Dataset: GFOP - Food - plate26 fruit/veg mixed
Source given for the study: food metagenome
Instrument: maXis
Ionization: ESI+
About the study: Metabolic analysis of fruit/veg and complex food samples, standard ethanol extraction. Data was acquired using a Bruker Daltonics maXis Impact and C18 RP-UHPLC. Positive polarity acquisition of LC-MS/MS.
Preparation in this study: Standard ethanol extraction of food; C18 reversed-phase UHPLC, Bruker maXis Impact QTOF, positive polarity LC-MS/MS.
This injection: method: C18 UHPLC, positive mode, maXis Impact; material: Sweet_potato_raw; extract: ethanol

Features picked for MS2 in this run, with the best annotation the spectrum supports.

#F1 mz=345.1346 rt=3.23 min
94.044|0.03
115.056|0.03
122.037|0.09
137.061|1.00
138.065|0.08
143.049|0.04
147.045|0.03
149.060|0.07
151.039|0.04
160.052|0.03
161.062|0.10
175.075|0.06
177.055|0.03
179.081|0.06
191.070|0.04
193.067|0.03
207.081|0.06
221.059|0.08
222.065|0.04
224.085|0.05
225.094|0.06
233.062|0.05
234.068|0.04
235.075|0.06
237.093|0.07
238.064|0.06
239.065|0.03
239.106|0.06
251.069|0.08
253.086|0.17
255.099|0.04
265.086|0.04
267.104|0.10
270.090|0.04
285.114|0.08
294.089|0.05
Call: Ion formula C19H21O6+; adduct and structure open. Estimated probability 0.99.

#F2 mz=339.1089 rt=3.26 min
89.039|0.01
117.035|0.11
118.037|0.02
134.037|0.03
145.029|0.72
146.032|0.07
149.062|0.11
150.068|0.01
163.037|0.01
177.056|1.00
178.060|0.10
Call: Peaks explained: 177.056 C10H9O3+, 149.062 C9H9O2+, 145.029 C9H5O2+, 117.035 C8H5O+. Ion formula C16H19O8+; adduct and structure open. Estimated probability 0.99.

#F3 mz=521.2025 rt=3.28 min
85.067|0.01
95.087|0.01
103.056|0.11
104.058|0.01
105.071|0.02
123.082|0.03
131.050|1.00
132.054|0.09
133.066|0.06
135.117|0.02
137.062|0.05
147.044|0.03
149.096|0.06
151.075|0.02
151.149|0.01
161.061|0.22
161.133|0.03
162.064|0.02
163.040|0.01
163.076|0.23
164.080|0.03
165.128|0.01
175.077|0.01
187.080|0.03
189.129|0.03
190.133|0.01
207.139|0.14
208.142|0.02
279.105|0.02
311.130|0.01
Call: Ion formula C26H33O11+; adduct and structure open. Estimated probability 1.00.
Chance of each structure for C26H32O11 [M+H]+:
Dehydrodiconiferyl alcohol 4-O-beta-D-glucopyranoside, COc1cc(C2Oc3c(OC)cc(C=CCO)cc3C2CO)ccc1OC1OC(CO)C(O)C(O)C1O, p=18%
other, p=82%

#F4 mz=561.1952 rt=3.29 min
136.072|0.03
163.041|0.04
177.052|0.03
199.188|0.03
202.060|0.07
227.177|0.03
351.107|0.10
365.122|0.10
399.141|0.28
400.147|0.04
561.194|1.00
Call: Ion C26H34NaO12+, likely [M+Na]+ of C26H34O12; structure open. Estimated probability 0.96.
Chance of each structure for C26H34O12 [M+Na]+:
Citrusin A, COc1cc(C=CCO)ccc1OC(CO)C(O)c1ccc(OC2OC(CO)C(O)C(O)C2O)c(OC)c1, p=45%
COc1cc(C(O)C(COC2OC(CO)C(O)C(O)C2O)Oc2ccc(C=CCO)cc2OC)ccc1O, p=4%
COc1ccc(C=CCO)cc1OC(CO)C(O)c1ccc(OC2OC(CO)C(O)C(O)C2O)c(OC)c1, p=3%
other, p=48%

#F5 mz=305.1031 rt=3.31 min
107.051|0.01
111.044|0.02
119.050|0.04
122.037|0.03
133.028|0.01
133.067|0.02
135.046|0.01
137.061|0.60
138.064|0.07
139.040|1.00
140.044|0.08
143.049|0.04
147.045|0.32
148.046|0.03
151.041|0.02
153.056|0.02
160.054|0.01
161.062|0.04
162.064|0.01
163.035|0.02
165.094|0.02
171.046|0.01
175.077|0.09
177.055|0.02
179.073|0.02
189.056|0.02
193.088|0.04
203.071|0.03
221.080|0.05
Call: Main product ions: 139.040 C7H7O3+, 137.061 C8H9O2+. Ion formula C16H17O6+; adduct and structure open. Estimated probability 1.00.

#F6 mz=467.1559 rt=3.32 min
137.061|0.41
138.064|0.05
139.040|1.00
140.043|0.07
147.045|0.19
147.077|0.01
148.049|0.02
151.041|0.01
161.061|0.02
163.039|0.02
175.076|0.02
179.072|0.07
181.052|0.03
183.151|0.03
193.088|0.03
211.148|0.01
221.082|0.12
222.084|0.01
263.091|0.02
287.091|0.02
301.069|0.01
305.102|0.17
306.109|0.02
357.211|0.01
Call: Level 3: related to the [M+H]+ ion of Catechin 3-O-glucose, OCC1OC(OC2Cc3c(O)cc(O)cc3OC2c2ccc(O)c(O)c2)C(O)C(O)C1O, with +CH2 (+14.0157 Da). Likely C22H26O11, observed as [M+H]+. Suggests one more CH2 (methylated form or homolog). Treat the relationship as a lead only.

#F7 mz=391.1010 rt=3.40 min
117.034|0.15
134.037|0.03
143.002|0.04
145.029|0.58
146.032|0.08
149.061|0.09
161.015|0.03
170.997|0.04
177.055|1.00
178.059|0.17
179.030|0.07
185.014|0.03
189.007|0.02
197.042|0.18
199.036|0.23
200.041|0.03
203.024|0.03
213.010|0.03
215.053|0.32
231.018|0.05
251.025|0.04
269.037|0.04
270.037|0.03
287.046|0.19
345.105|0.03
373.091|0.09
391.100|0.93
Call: Fragment formulas: 215.053 C7H12NaO6+, 145.029 C9H5O2+. C17H20O9, [M+Na]+: 3-O-Feruloylquinic acid or an isomer (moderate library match). COc1cc(C=CC(=O)OC2CC(O)(C(=O)O)CC(O)C2O)ccc1O The spectrum does not separate it from 4-Feruloylquinic acid (COc1cc(C=CC(=O)OC2C(O)CC(O)(C(=O)O)CC2O)ccc1O).

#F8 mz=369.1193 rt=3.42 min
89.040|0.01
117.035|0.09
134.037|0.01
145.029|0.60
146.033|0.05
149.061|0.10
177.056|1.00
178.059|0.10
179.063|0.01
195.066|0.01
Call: Main product ions: 177.056 C10H9O3+, 149.061 C9H9O2+, 145.029 C9H5O2+, 117.035 C8H5O+. 3-O-Feruloylquinic acid, COc1cc(C=CC(=O)OC2CC(O)(C(=O)O)CC(O)C2O)ccc1O or a close isomer (C17H20O9, [M+H]+). Estimated probability 0.95.
Chance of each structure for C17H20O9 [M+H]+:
3-O-Feruloylquinic acid, COc1cc(C=CC(=O)OC2CC(O)(C(=O)O)CC(O)C2O)ccc1O, p=45%
COc1ccc(C=CC(=O)OC2CC(O)(C(=O)O)CC(O)C2O)cc1O, p=8%
4-Feruloylquinic acid, COc1cc(C=CC(=O)OC2C(O)CC(O)(C(=O)O)CC2O)ccc1O, p=4%
other, p=43%

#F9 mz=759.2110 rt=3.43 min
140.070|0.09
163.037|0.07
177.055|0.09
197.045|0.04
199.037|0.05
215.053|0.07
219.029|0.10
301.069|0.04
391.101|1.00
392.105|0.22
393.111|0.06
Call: Fragment formulas: 215.053 C7H12NaO6+, 199.037 C10H8NaO3+, 163.037 C7H8NaO3+. Ion formula C34H40NaO18+; adduct and structure open. Estimated probability 0.97.

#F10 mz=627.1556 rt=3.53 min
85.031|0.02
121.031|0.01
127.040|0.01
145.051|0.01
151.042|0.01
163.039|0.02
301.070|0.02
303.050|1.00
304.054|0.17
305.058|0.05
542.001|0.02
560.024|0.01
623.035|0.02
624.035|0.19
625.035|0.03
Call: Ion formula C27H31O17+; adduct and structure open. Estimated probability 0.99.
Chance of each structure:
Delphinidin 3,5-diglucoside, OCC1OC(Oc2cc3c(OC4OC(CO)C(O)C(O)C4O)cc(O)cc3[o+]c2-c2cc(O)c(O)c(O)c2)C(O)C(O)C1O as [M]+, p=18%
q-Gal-glu, O=c1c(OC2OC(CO)C(O)C(O)C2O)c(-c2ccc(O)c(O)c2)oc2cc(OC3OC(CO)C(O)C(O)C3O)cc(O)c12 as [M+H]+, p=8%
other, p=74%

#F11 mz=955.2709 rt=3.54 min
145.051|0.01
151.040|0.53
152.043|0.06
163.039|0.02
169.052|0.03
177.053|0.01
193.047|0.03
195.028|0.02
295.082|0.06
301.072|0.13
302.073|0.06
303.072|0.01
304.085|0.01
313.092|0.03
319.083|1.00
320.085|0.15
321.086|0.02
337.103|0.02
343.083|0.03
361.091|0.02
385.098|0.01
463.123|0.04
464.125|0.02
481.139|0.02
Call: No confident match or formula.

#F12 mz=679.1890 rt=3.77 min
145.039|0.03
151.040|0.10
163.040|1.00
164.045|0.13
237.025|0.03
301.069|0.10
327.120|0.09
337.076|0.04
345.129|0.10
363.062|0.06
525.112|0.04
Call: No annotation.
